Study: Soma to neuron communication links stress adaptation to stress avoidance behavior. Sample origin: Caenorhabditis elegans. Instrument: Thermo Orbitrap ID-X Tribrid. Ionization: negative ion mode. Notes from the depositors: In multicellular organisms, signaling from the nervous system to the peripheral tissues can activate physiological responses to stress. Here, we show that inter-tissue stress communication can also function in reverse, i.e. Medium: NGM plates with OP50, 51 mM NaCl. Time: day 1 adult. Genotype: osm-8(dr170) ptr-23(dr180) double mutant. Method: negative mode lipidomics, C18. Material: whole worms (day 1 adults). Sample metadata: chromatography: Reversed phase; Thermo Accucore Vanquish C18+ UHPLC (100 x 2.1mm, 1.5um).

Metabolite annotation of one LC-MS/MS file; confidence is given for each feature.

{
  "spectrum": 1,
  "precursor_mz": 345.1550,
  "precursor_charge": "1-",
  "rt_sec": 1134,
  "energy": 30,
  "peaks": [[59.0138, 100, "C2H3O2-"], [87.0089, 35, "C3H3O3-"], [92.9199, 19], [113.0607, 34, "C6H9O2-"], [345.1566, 23, "C16H25O8- precursor"]]
}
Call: Ion formula C16H25O8-; adduct and structure open.

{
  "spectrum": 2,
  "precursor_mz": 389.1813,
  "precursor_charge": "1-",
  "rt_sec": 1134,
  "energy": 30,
  "peaks": [[59.0138, 100, "C2H3O2-"], [369.2834, 3]]
}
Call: Ion formula C18H29O9-; adduct and structure open.

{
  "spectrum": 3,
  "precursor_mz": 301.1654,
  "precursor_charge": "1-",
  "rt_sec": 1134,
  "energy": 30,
  "peaks": [[59.0139, 100, "C2H3O2-"], [87.0088, 35, "C3H3O3-"], [121.0300, 31, "C7H5O2-"], [129.0555, 24, "C6H9O3-"], [214.7783, 26], [301.1660, 41, "C15H25O6- precursor"]]
}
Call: Ion formula C15H25O6-; adduct and structure open.

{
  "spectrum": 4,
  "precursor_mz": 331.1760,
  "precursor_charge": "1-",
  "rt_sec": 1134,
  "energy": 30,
  "peaks": [[59.0138, 100, "C2H3O2-"], [87.0088, 17, "C3H3O3-"], [99.0451, 9, "C5H7O2-"], [271.1193, 16, "C13H19O6- (C3H8O lost)"], [331.1766, 13, "C16H27O7- precursor"]]
}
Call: Ion formula C16H27O7-; adduct and structure open.

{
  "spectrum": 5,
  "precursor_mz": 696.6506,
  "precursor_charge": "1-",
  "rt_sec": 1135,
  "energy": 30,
  "peaks": [[225.2232, 4], [349.3484, 5, "C24H45O-"], [367.3605, 3], [392.3888, 18, "C26H50NO-"], [408.3835, 5, "C26H50NO2-"], [588.6091, 7, "C40H78NO-"], [604.6012, 9], [636.6299, 100, "C41H82NO3- (C2H4O2 lost)"], [637.6321, 14], [696.6520, 12, "C43H86NO5- precursor"]]
}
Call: Ion formula C43H86NO5-; adduct and structure open. Likely class: Sphingolipids.

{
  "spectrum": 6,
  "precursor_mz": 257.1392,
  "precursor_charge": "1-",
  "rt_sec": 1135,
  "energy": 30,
  "peaks": [[57.9925, 37], [59.0139, 40, "C2H3O2-"], [83.0501, 31, "C5H7O-"], [87.0087, 61, "C3H3O3-"], [97.0665, 35, "C6H9O-"], [111.0449, 31, "C6H7O2-"], [153.0922, 30, "C9H13O2-"], [163.0059, 29], [257.1407, 100, "C13H21O5- precursor"]]
}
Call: Ion formula C13H21O5-; adduct and structure open.

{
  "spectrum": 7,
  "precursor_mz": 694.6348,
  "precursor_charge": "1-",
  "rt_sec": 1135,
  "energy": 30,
  "peaks": [[253.2181, 13, "C16H29O2-"], [392.3902, 38, "C26H50NO-"], [423.1364, 13], [634.6140, 100, "C41H80NO3- (C2H4O2 lost)"], [635.6205, 17]]
}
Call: [M+CH3COO]- of Cer 41:1;O2, C41H81NO3.

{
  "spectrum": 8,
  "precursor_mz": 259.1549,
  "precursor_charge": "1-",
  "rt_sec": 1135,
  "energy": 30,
  "peaks": [[59.0139, 61, "C2H3O2-"], [73.0293, 29, "C3H5O2-"], [87.0087, 100, "C3H3O3-"], [99.0455, 22, "C5H7O2-"], [102.8731, 21], [111.0810, 32, "C7H11O-"], [259.1559, 57, "C13H23O5- precursor"]]
}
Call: Ion formula C13H23O5-; adduct and structure open.

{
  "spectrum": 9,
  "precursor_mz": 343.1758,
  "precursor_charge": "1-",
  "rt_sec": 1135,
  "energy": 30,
  "peaks": [[59.0139, 100, "C2H3O2-"], [87.0090, 27, "C3H3O3-"], [95.9137, 24], [146.0832, 34]]
}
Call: Ion formula C17H27O7-; adduct and structure open.

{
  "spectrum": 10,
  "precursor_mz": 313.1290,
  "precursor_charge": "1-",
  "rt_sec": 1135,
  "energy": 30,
  "peaks": [[59.0137, 100, "C2H3O2-"], [91.0223, 34], [169.8458, 24]]
}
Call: Ion formula C15H21O7-; adduct and structure open. This ion alone may not settle the call.

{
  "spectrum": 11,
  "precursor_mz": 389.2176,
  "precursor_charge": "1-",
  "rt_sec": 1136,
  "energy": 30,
  "peaks": [[59.0138, 100, "C2H3O2-"]]
}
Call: Ion formula C19H33O8-; adduct and structure open.

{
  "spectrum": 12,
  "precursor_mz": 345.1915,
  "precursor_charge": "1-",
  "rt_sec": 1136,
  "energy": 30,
  "peaks": [[59.0138, 100, "C2H3O2-"], [62.0002, 14], [87.0089, 20, "C3H3O3-"], [97.0651, 14, "C6H9O-"], [171.0091, 18], [290.8933, 15]]
}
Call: Ion formula C17H29O7-; adduct and structure open.
